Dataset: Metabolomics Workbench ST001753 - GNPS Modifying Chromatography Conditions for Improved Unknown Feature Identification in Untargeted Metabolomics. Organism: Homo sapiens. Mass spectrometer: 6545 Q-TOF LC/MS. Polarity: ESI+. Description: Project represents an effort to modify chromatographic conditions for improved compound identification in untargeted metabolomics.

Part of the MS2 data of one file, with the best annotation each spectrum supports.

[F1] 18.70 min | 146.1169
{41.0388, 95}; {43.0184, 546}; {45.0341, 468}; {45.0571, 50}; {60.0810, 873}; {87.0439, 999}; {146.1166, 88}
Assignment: [M+H]+ of Deoxycarnitine (C7H15NO2); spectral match. C[N+](C)(C)CCCC(=O)[O-].
Peaks: 146.1166 = precursor; 87.0439 = C4H7O2+ loss of C3H9N; 60.0810 = C3H10N+ protonated trimethylamine; 45.0341 = C2H5O+; 43.0184 = C2H3O+; 41.0388 = C3H5+

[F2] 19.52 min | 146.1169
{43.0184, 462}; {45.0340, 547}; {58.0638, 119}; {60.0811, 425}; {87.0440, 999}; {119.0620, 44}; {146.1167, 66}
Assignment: [M]+ of Deoxycarnitine (C7H16NO2); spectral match. C[N+](C)(C)CCCC(=O)O Stereochemistry is not determined.
Peaks: 146.1167 = precursor; 87.0440 = C4H7O2+ (*CCCC(=O)O); 60.0811 = C3H10N+ protonated trimethylamine; 58.0638 = C3H8N+ dimethyliminium; 45.0340 = C2H5O+; 43.0184 = C2H3O+

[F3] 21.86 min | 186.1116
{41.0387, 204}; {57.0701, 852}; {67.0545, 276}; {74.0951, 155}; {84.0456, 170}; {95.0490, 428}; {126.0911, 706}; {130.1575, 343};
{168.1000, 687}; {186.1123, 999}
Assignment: The ion is C9H16NO3+. Estimated probability 0.92.
Peaks: 186.1123 = precursor; 168.1000 = C9H14NO2+ loss of H2O; 126.0911 = C7H12NO+ loss of C2H4O2; 95.0490 = C6H7O+ loss of C3H9NO2; 84.0456 = C4H6NO+; 74.0951 = C4H12N+; 67.0545 = C5H7+; 57.0701 = C4H9+; 41.0387 = C3H5+

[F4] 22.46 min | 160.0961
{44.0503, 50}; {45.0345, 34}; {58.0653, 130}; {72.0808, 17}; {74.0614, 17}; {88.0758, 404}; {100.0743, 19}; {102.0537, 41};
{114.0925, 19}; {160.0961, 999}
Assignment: Formula C7H13NO3, ion [M+H]+. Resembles Betonicine (C[N+]1(C)CC(O)CC1C(=O)[O-]) but not peak for peak; possibly an isomer.
Peaks: 160.0961 = precursor; 102.0537 = C4H8NO2+ loss of C3H6O; 100.0743 = C5H10NO+ loss of C2H4O2; 88.0758 = C4H10NO+ loss of C3H4O2; 74.0614 = C3H8NO+ loss of C4H6O2; 72.0808 = C4H10N+ loss of C3H4O3; 58.0653 = C3H8N+; 45.0345 = C2H5O+; 44.0503 = C2H6N+

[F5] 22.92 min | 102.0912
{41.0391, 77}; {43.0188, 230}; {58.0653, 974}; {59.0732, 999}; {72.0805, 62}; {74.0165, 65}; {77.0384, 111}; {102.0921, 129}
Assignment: [M]+ of C5H12NO: Glycine betaine aldehyde, C[N+](C)(C)CC=O. Likely class: Organonitrogen compounds. Estimated probability 0.93.
Candidates for C5H12NO [M]+, with the chance of each: Glycine betaine aldehyde, C[N+](C)(C)CC=O (0.93); none of these (0.07)
Peaks: 102.0921 = precursor; 72.0805 = C4H10N+ loss of CH2O; 58.0653 = C3H8N+ dimethyliminium; 43.0188 = C2H3O+ loss of C3H9N; 41.0391 = C3H5+ loss of C2H7NO

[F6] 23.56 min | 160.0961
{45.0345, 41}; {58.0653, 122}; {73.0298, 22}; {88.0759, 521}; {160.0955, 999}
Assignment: Likely formula C7H13NO3 ([M+H]+, ion C7H14NO3+). Estimated probability 0.85.
Candidates, with the chance of each: Betonicine, C[N+]1(C)CC(O)CC1C(=O)[O-] as [M+H]+ (0.42); 4-hydroxy-1,1-dimethyl-3-pyrrolidin-1-iumcarboxylic acid, C[N+]1(C)CC(O)C(C(=O)O)C1 as [M]+ (0.23); 4-(ethylamino)oxolane-3-carboxylic acid, CCNC1COCC1C(=O)O as [M+H]+ (0.04); none of these (0.31)
Peaks: 160.0955 = precursor; 88.0759 = C4H10NO+ loss of C3H4O2; 73.0298 = C3H5O2+ loss of C4H9NO; 58.0653 = C3H8N+; 45.0345 = C2H5O+

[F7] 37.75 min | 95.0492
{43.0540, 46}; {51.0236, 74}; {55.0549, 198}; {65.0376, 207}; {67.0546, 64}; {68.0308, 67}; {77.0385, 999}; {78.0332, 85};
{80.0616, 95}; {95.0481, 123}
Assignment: The ion is C6H7O+. Estimated probability 1.00.
Peaks: 95.0481 = precursor; 77.0385 = C6H5+ loss of H2O; 67.0546 = C5H7+ loss of CO; 65.0376 = C5H5+ loss of CH2O; 51.0236 = C4H3+ loss of C2H4O

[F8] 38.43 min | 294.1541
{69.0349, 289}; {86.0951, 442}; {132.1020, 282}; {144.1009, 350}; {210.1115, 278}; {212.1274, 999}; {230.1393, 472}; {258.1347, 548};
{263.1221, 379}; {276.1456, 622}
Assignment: Likely formula C12H23NO7 ([M+H]+, ion C12H24NO7+). Likely class: Carboxylic acids and derivatives. Estimated probability 0.99.
Peaks: 276.1456 = C12H22NO6+ loss of H2O; 258.1347 = C12H20NO5+ loss of 2 H2O; 230.1393 = C11H20NO4+ loss of CH2O2 + H2O; 212.1274 = C11H18NO3+ loss of CH6O4; 210.1115 = C11H16NO3+ loss of CH8O4; 144.1009 = C7H14NO2+; 132.1020 = C6H14NO2+; 86.0951 = C5H12N+; 69.0349 = C4H5O+

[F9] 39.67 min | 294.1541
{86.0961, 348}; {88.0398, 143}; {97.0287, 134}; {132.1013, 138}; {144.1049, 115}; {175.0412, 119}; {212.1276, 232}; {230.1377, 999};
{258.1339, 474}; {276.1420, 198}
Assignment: Likely formula C12H23NO7 ([M+H]+, ion C12H24NO7+). Estimated probability 0.99.
Candidates for C12H23NO7 [M+H]+, with the chance of each: CC(C)CC(NC(C=O)C(O)C(O)C(O)CO)C(=O)O (0.16); CC(C)CC(NCC(=O)C(O)C(O)C(O)CO)C(=O)O (0.06); CC(C)(C)C(N)C(=O)OCC(=O)C(O)C(O)C(O)CO (0.06); none of these (0.72)
Peaks: 276.1420 = C12H22NO6+ loss of H2O; 258.1339 = C12H20NO5+ loss of 2 H2O; 230.1377 = C11H20NO4+ loss of CH2O2 + H2O; 212.1276 = C11H18NO3+ loss of CH6O4; 132.1013 = C6H14NO2+; 97.0287 = C5H5O2+; 88.0398 = C3H6NO2+; 86.0961 = C5H12N+

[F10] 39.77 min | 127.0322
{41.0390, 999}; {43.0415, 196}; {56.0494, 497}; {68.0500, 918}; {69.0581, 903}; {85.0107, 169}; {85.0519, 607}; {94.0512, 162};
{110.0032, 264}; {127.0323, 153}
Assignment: The ion is C5H7N2S+. Estimated probability 0.99.
Peaks: 127.0323 = precursor; 85.0107 = C4H5S+ loss of CH2N2; 68.0500 = C4H6N+ loss of CHNS; 56.0494 = C3H6N+ loss of C2HNS; 41.0390 = C3H5+ loss of C2H2N2S

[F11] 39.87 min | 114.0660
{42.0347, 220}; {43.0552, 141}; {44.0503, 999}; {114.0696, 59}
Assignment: Likely formula C4H7N3O ([M+H]+, ion C4H8N3O+). Estimated probability 0.92.
Candidates for C4H7N3O [M+H]+, with the chance of each: Creatinine, CN1CC(=O)NC1=N (0.37); none of these (0.63)
Peaks: 44.0503 = C2H6N+ loss of C2H2N2O; 43.0552 = C3H7+ loss of CHN3O; 42.0347 = C2H4N+ loss of C2H4N2O

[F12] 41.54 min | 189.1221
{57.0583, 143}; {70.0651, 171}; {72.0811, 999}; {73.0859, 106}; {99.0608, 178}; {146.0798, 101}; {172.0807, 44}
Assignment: Likely formula C8H16N2O3 ([M+H]+, ion C8H17N2O3+). Estimated probability 0.95.
Candidates for C8H16N2O3 [M+H]+, with the chance of each: Val-L-Ala, CC(NC(=O)C(N)C(C)C)C(=O)O (0.20); Ala-Val, CC(N)C(=O)NC(C(=O)O)C(C)C (0.08); none of these (0.72)
Peaks: 146.0798 = C6H12NO3+ loss of C2H5N; 72.0811 = C4H10N+; 70.0651 = C4H8N+

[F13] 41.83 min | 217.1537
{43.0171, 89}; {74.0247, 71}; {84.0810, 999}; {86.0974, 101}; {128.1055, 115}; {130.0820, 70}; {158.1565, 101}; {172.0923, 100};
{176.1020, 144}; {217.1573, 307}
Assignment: Likely formula C10H20N2O3 ([M+H]+, ion C10H21N2O3+). Estimated probability 0.91.
Peaks: 128.1055 = C7H14NO+ loss of C3H7NO2; 86.0974 = C5H12N+; 84.0810 = C5H10N+; 74.0247 = C2H4NO2+; 43.0171 = C2H3O+

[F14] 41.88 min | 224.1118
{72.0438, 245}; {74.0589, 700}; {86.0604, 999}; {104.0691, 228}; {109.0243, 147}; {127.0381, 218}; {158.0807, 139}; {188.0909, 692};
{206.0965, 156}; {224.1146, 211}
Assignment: Likely formula C8H17NO6 ([M+H]+, ion C8H18NO6+). Estimated probability 0.99.
Candidates for C8H17NO6 [M+H]+, with the chance of each: O=CC(NCCO)C(O)C(O)C(O)CO (in silico) (0.15); 3-(2-hydroxyethylamino)-6-(hydroxymethyl)oxane-2,4,5-triol, OCCNC1C(O)OC(CO)C(O)C1O (0.05); 6-[(2-hydroxyethylamino)methyl]oxane-2,3,4,5-tetrol, OCCNCC1OC(O)C(O)C(O)C1O (0.05); OCCNCC1OC(O)(CO)C(O)C1O (0.05); none of these (0.70)
Peaks: 224.1146 = precursor; 188.0909 = C8H14NO4+ loss of 2 H2O; 158.0807 = C7H12NO3+ loss of CH6O3; 127.0381 = C6H7O3+ loss of C2H11NO3; 104.0691 = C4H10NO2+; 86.0604 = C4H8NO+; 74.0589 = C3H8NO+; 72.0438 = C3H6NO+

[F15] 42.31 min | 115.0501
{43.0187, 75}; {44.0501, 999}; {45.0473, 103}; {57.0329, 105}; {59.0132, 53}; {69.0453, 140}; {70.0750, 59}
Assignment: Level 4: C4H6N2O2 | [M+H]+.
Peaks: 69.0453 = C3H5N2+ loss of CH2O2; 59.0132 = C2H3O2+ loss of C2H4N2; 57.0329 = C3H5O+ loss of CH2N2O; 44.0501 = C2H6N+ loss of C2HNO2; 43.0187 = C2H3O+ loss of C2H4N2O

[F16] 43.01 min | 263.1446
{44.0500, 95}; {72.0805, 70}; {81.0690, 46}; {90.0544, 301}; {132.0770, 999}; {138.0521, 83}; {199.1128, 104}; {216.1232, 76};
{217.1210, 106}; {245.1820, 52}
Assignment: The ion is C8H19N6O4+. Estimated probability 0.99.
Peaks: 132.0770 = C4H10N3O2+; 90.0544 = C3H8NO2+; 72.0805 = C4H10N+; 44.0500 = C2H6N+

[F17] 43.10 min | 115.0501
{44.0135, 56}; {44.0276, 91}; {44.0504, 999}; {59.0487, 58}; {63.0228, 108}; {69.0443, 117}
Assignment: The ion is C4H7N2O2+. This ion alone may not settle the call. Estimated probability 0.94.
Peaks: 69.0443 = C3H5N2+ loss of CH2O2; 59.0487 = C3H7O+ loss of CN2O; 44.0504 = C2H6N+ loss of C2HNO2; 44.0135 = CH2NO+ loss of C3H5NO

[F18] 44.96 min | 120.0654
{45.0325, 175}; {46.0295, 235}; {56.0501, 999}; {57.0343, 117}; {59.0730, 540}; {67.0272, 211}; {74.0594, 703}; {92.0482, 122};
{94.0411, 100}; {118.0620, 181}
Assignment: Likely formula C4H9NO3 ([M+H]+, ion C4H10NO3+). Estimated probability 0.95.
Candidates for C4H9NO3 [M+H]+, with the chance of each: threonine, CC(O)C(N)C(=O)O (0.46); N-(1,1-dihydroxypropan-2-yl)formamide, CC(NC=O)C(O)O (0.05); none of these (0.49)
Peaks: 74.0594 = C3H8NO+ loss of CH2O2; 57.0343 = C3H5O+ loss of CH5NO2; 56.0501 = C3H6N+ loss of CH2O2 + H2O; 46.0295 = CH4NO+ loss of C3H6O2; 45.0325 = C2H5O+ loss of C2H5NO2

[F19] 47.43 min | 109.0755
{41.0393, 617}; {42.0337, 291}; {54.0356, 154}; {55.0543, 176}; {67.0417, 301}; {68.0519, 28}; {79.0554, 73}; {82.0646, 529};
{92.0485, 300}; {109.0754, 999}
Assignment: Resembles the [M+H]+ spectrum of 3-Pyridinamine (Nc1cccnc1, m/z 95.0604); the precursor differs by +CH2. That gives C6H8N2 ([M+H]+). Probably one more CH2 (methylated form or homolog); the site is not known. The scaffold is a hypothesis.
Peaks: 109.0754 = precursor; 92.0485 = C6H6N+ loss of NH3; 82.0646 = C5H8N+ loss of HCN; 55.0543 = C4H7+ loss of C2H2N2; 42.0337 = C2H4N+ loss of C4H5N; 41.0393 = C3H5+ loss of C3H4N2

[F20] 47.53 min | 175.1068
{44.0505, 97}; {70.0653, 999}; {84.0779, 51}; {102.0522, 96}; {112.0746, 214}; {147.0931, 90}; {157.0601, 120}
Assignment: Likely formula C7H14N2O3 ([M+H]+, ion C7H15N2O3+). Likely class: Carboxylic acids and derivatives. Estimated probability 0.91.
Peaks: 112.0746 = C6H10NO+ loss of CH5NO2; 70.0653 = C4H8N+; 44.0505 = C2H6N+
